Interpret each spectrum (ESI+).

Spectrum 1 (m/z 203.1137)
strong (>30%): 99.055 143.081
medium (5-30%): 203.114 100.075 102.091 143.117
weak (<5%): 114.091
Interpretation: Ion formula C7H15N4O3+; adduct and structure open. tR 2.4 min.
Peaks:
99.055 C4H7N2O+
100.075 C5H10NO+
102.091 C5H12NO+
114.091 C6H12NO+ (CH3N3O2 lost)
143.081 C6H11N2O2+ (CH4N2O lost)
203.114 C7H15N4O3+ precursor

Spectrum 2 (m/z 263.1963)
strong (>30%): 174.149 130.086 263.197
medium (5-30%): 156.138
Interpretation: Ion C12H27N2O4+, likely [M+H]+ of C12H26N2O4; structure open. tR 3.0 min.
Peaks:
130.086 C6H12NO2+
156.138 C9H18NO+
174.149 C9H20NO2+ (C3H7NO2 lost)
263.197 C12H27N2O4+ precursor

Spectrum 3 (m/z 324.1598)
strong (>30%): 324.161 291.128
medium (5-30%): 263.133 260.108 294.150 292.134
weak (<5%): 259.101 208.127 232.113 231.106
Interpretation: Ion C20H22NO3+; neutral C20H21NO3, RDBE 11; structure open. tR 3.2 min.
Peaks:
232.113 C17H14N+ (C3H8O3 lost)
260.108 C18H14NO+ (C2H8O2 lost)
294.150 C19H20NO2+ (CH2O lost)
324.161 C20H22NO3+ precursor

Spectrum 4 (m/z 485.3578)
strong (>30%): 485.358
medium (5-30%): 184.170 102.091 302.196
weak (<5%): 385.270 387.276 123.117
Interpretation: Ion C26H49N2O6+, likely [M+H]+ of C26H48N2O6; structure open. Likely class: Piperidines. tR 3.2 min.
Peaks:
102.091 C5H12NO+
123.117 C9H15+
184.170 C11H22NO+
302.196 C15H28NO5+
385.270 C20H37N2O5+
485.358 C26H49N2O6+ precursor
Ranked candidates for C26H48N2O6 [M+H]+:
CC1(C)CC(OC(=O)CCC(=O)OC2CC(C)(C)N(CCO)C(C)(C)C2)CC(C)(C)N1CCO, p=49%
CCON1C(C)(C)CC(OC(=O)CCC(=O)OC2CC(C)(C)N(OCC)C(C)(C)C2)CC1(C)C, p=5%
other, p=46%

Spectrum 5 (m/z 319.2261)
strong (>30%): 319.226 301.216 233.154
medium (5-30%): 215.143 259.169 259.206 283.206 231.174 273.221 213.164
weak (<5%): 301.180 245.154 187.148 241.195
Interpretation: Ion formula C20H31O3+; adduct and structure open. tR 3.3 min.
Peaks:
187.148 C14H19+
213.164 C16H21+
215.143 C15H19O+
231.174 C16H23O+ (C4H8O2 lost)
233.154 C15H21O2+ (C5H10O lost)
241.195 C18H25+ (C2H6O3 lost)
245.154 C16H21O2+ (C4H10O lost)
259.169 C17H23O2+ (C3H8O lost)
259.206 C18H27O+ (C2H4O2 lost)
273.221 C19H29O+ (CH2O2 lost)
283.206 C20H27O+ (2 H2O lost)
301.216 C20H29O2+ (H2O lost)
319.226 C20H31O3+ precursor

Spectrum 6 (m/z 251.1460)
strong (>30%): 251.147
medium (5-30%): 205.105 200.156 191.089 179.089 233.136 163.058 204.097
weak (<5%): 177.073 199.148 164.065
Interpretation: Best ion formula, uncertain: C15H23OS+. tR 4.7 min.
Peaks:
163.058 C10H11S+ (C5H12O lost)
177.073 C11H13S+ (C4H10O lost)
179.089 C11H15S+ (C4H8O lost)
191.089 C12H15S+ (C3H8O lost)
199.148 C15H19+ (H4OS lost)
205.105 C13H17S+ (C2H6O lost)
233.136 C15H21S+ (H2O lost)
251.147 C15H23OS+ precursor

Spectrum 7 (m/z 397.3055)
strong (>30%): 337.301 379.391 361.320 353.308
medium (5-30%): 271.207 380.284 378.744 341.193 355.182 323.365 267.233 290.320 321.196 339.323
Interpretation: Unknown. tR 6.4 min.

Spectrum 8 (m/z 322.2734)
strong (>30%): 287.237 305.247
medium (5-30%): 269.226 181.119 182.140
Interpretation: Ion C20H36NO2+, likely [M+NH4]+ of C20H32O2; structure open. tR 6.8 min.
Peaks:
269.226 C20H29+ (2 H2O + NH3 lost)
287.237 C20H31O+ (H2O + NH3 lost)
305.247 C20H33O2+ (NH3 lost)

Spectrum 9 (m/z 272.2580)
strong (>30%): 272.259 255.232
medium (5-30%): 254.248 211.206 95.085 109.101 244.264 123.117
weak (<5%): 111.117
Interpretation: C16H33NO2, [M+H]+: Myristoyl Ethanolamide or an isomer (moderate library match). CCCCCCCCCCCCCC(=O)NCCO Shorthand NAE 14:0. Chain isomers are possible. tR 7.2 min.
Peaks:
95.085 C7H11+
109.101 C8H13+
111.117 C8H15+
123.117 C9H15+
211.206 C14H27O+ (C2H7NO lost)
254.248 C16H32NO+ (H2O lost)
255.232 C16H31O2+ (NH3 lost)
272.259 C16H34NO2+ precursor

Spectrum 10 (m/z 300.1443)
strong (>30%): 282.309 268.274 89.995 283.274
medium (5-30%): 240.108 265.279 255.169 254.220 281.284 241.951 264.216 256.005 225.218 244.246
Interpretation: Unassigned. tR 7.8 min.

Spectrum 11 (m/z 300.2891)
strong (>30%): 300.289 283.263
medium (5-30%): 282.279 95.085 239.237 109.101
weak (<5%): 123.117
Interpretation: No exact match. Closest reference: Myristoyl Ethanolamide, CCCCCCCCCCCCCC(=O)NCCO ([M+H]+ 272.2584), shifted by +28.0313 (+C2H4). Likely C18H37NO2, observed as [M+H]+. Suggests C2H4 more (chain two carbons longer, or two methyls). The scaffold is a hypothesis. tR 8.8 min.
Peaks:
95.085 C7H11+
109.101 C8H13+
123.117 C9H15+
239.237 C16H31O+ (C2H7NO lost)
282.279 C18H36NO+ (H2O lost)
283.263 C18H35O2+ (NH3 lost)
300.289 C18H38NO2+ precursor

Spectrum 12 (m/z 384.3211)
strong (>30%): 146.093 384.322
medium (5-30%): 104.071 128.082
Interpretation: Ion C21H42N3O3+, likely [M+H]+ of C21H41N3O3; structure open. Likely class: Carboxylic acids and derivatives. tR 10.1 min.
Peaks:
104.071 C4H10NO2+
128.082 C5H10N3O+
146.093 C5H12N3O2+
384.322 C21H42N3O3+ precursor
Ranked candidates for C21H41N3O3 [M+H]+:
CCCCCCCCCCCCCCCC(=O)NC(=N)N(C)CC(=O)OC (in silico), p=15%
other, p=85%

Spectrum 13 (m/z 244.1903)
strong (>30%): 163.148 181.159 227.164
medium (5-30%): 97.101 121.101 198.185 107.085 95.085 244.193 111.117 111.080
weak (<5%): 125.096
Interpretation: Ion formula C13H26NO3+; adduct and structure open. Another ion of the same compound would help confirm this. tR 10.4 min.
Peaks:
95.085 C7H11+
97.101 C7H13+
107.085 C8H11+
111.080 C7H11O+
111.117 C8H15+
121.101 C9H13+
125.096 C8H13O+
163.148 C12H19+ (CH7NO3 lost)
181.159 C12H21O+ (CH5NO2 lost)
198.185 C12H24NO+ (CH2O2 lost)
227.164 C13H23O3+ (NH3 lost)
244.193 C13H26NO3+ precursor

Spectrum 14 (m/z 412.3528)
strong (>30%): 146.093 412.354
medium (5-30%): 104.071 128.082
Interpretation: Ion C23H46N3O3+, likely [M+H]+ of C23H45N3O3; structure open. tR 12.1 min.
Peaks:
104.071 C4H10NO2+
128.082 C5H10N3O+
146.093 C5H12N3O2+
412.354 C23H46N3O3+ precursor
Ranked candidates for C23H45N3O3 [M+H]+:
CCCCCCCCCCCCCCCCCC(=O)NC(=N)N(C)CC(=O)OC (in silico), p=13%
CCCCCCCCCCCCCCCCCC(=O)N(CCCC(=O)O)C(=N)N (in silico), p=3%
other, p=84%

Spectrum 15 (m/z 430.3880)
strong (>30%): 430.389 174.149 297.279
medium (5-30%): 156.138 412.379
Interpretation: Ion C25H52NO4+, likely [M+H]+ of C25H51NO4; structure open. Likely class: Fatty Acyls. tR 12.5 min.
Peaks:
156.138 C9H18NO+
174.149 C9H20NO2+
297.279 C19H37O2+
412.379 C25H50NO3+ (H2O lost)
430.389 C25H52NO4+ precursor
Ranked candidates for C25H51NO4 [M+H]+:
CCCCCCCCCCCCCCCC(=O)OC(C)CN(CC(C)O)CC(C)O (in silico), p=17%
other, p=83%

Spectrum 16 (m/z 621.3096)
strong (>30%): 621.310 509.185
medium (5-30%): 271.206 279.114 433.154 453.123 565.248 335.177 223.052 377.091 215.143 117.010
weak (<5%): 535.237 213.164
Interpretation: Ion C33H51O7P2+, likely [M+H]+ of C33H50O7P2; structure open. Likely class: Benzene and substituted derivatives. tR 13.2 min.
Peaks:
213.164 C16H21+
215.143 C15H19O+
271.206 C19H27O+
377.091 C15H23O7P2+
433.154 C19H31O7P2+
453.123 C21H27O7P2+
509.185 C25H35O7P2+
535.237 C28H41O6P2+ (C5H10O lost)
565.248 C29H43O7P2+ (C4H8 lost)
621.310 C33H51O7P2+ precursor
Ranked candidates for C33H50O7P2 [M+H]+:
CC(C)(C)c1ccc(OP2OCC3(CO2)COP(=O)(Oc2ccc(C(C)(C)C)cc2C(C)(C)C)OC3)c(C(C)(C)C)c1, p=30%
CC(C)(C)c1ccc(OP2(=O)OCC3(CO2)COP(=O)(c2ccc(C(C)(C)C)cc2C(C)(C)C)OC3)c(C(C)(C)C)c1 (in silico), p=4%
other, p=66%

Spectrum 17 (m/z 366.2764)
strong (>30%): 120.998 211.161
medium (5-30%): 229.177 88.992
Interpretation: Not annotated. tR 13.6 min.

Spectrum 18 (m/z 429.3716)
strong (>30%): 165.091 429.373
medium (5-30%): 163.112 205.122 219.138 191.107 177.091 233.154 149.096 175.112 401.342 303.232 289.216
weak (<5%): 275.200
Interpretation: Ion formula C29H49O2+; adduct and structure open. Likely class: Prenol lipids. tR 15.9 min.
Peaks:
149.096 C10H13O+
163.112 C11H15O+
165.091 C10H13O2+
175.112 C12H15O+
177.091 C11H13O2+
191.107 C12H15O2+
205.122 C13H17O2+
219.138 C14H19O2+
233.154 C15H21O2+
275.200 C18H27O2+
289.216 C19H29O2+
303.232 C20H31O2+
401.342 C27H45O2+ (C2H4 lost)
429.373 C29H49O2+ precursor
Ranked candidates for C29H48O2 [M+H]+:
Cc1c(C)c2c(c(C)c1O)C=CC(C)(CCCC(C)CCCC(C)CCCC(C)C)O2, p=27%
C=C(C)C(CCC(C)CCCC(C)C)CCC1(C)CCc2c(C)c(O)c(C)c(C)c2O1, p=4%
other, p=69%

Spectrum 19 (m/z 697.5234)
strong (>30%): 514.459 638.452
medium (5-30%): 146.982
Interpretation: Lipid SM 32:1;O2 (C37H75N2O6P, [M+Na]+); chains and positions are not fixed. tR 16.0 min.
Peaks:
638.452 C34H66NNaO6P+ (C3H9N lost)

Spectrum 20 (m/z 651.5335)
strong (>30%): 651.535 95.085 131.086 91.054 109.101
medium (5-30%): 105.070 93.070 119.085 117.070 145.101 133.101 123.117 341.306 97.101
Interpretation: Ion C43H71O4+, likely [M+H-H2O]+ of C43H72O5; structure open. Likely class: Glycerolipids. tR 16.8 min.
Peaks:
91.054 C7H7+
93.070 C7H9+
95.085 C7H11+
97.101 C7H13+
105.070 C8H9+
109.101 C8H13+
117.070 C9H9+
119.085 C9H11+
123.117 C9H15+
131.086 C10H11+
133.101 C10H13+
145.101 C11H13+
341.306 C21H41O3+
651.535 C43H71O4+ precursor

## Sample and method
Source: Homo sapiens
Acquired on: LTQ Velos ETD
This injection: clinical group: reference population (no known metabolic disease); material: cerebrospinal fluid; method: lipidomics LC-MS/MS positive mode
Data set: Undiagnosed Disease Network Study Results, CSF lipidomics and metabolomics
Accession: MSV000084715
